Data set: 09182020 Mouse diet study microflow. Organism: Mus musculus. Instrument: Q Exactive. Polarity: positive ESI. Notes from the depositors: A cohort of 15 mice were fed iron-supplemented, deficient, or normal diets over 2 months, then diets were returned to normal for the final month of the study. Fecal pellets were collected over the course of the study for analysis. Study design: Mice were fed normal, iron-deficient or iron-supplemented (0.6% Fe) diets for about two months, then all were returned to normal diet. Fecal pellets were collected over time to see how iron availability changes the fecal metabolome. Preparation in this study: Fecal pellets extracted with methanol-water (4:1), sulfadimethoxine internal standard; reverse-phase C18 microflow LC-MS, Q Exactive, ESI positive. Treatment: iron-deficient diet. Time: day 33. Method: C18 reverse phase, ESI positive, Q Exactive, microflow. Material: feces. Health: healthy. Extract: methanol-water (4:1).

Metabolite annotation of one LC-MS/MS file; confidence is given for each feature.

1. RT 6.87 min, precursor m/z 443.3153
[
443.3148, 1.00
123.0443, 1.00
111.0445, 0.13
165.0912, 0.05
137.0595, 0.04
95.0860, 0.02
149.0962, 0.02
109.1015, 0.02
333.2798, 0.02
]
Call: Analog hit: 5-[(Z)-14-(3,5-dihydroxyphenyl)tetradec-8-enyl]benzene-1,3-diol | Oc1cc(O)cc(CCCCCC=CCCCCCCCc2cc(O)cc(O)c2)c1 | [M+H]+ | delta +30.0470 | +C2H6. (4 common, 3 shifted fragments) Likely C28H42O4, observed as [M+H]+. The formula is firmer than the structure.
Assigned peaks: 95.0860 C7H11+; 111.0445 C6H7O2+; 123.0443 C7H7O2+; 137.0595 C8H9O2+; 443.3148 C28H43O4+ (precursor)

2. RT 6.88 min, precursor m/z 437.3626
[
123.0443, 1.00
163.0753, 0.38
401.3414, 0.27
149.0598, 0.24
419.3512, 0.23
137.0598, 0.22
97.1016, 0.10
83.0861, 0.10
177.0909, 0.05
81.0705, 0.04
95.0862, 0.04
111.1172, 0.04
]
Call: C27H49O4+; most likely C27H48O4 as [M+H]+. No structure assigned. Likely class: Fatty Acyls. (p = 0.99).
Assigned peaks: 83.0861 C6H11+; 97.1016 C7H13+; 123.0443 C7H7O2+; 137.0598 C8H9O2+; 149.0598 C9H9O2+; 163.0753 C10H11O2+; 177.0909 C11H13O2+; 401.3414 C27H45O2+
Chance of each structure for C27H48O4 [M+H]+: OCCCCCCCCCCCCCCCCCCCC(O)Cc1cc(O)cc(O)c1 (in silico) 0.07; CCCCCCC(O)C(O)CCCCCCCCCCCCCc1cc(O)cc(O)c1 (in silico) 0.06; not listed 0.87

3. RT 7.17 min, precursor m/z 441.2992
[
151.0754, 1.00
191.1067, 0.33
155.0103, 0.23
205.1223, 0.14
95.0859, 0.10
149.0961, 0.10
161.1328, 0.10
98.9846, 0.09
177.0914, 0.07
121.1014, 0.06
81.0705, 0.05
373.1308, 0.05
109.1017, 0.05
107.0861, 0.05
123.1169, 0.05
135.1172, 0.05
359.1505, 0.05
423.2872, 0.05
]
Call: Composition C28H41O4+; not identified further. Likely class: Prenol lipids. (p = 1.00).
Assigned peaks: 81.0705 C6H9+; 95.0859 C7H11+; 107.0861 C8H11+; 109.1017 C8H13+; 123.1169 C9H15+; 149.0961 C10H13O+; 151.0754 C9H11O2+; 161.1328 C12H17+; 177.0914 C11H13O2+; 191.1067 C12H15O2+; 205.1223 C13H17O2+

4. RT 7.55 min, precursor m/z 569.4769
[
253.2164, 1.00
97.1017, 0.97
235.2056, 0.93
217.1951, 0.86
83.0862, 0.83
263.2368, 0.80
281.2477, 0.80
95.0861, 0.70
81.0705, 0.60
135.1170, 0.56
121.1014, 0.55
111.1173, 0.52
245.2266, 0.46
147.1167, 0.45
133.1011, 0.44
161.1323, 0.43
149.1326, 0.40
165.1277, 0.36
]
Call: Level 4: C34H64O6 | [M+H]+.
Assigned peaks: 81.0705 C6H9+; 83.0862 C6H11+; 95.0861 C7H11+; 97.1017 C7H13+; 111.1173 C8H15+; 133.1011 C10H13+; 147.1167 C11H15+; 149.1326 C11H17+; 161.1323 C12H17+; 165.1277 C11H17O+; 217.1951 C16H25+; 235.2056 C16H27O+; 245.2266 C18H29+; 253.2164 C16H29O2+; 263.2368 C18H31O+; 281.2477 C18H33O2+

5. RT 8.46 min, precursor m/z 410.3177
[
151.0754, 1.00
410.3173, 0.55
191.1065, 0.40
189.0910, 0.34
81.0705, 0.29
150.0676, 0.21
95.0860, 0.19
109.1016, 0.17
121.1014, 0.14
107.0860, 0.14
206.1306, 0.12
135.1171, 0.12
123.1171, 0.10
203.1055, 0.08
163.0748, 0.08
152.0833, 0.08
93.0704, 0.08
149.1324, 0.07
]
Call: Precursor ion composition C28H42O2+; no structure assigned.
Assigned peaks: 81.0705 C6H9+; 93.0704 C7H9+; 95.0860 C7H11+; 107.0860 C8H11+; 109.1016 C8H13+; 123.1171 C9H15+; 149.1324 C11H17+; 150.0676 C9H10O2+•; 151.0754 C9H11O2+; 163.0748 C10H11O2+; 189.0910 C12H13O2+; 191.1065 C12H15O2+; 206.1306 C13H18O2+•; 410.3173 C28H42O2+ (precursor)
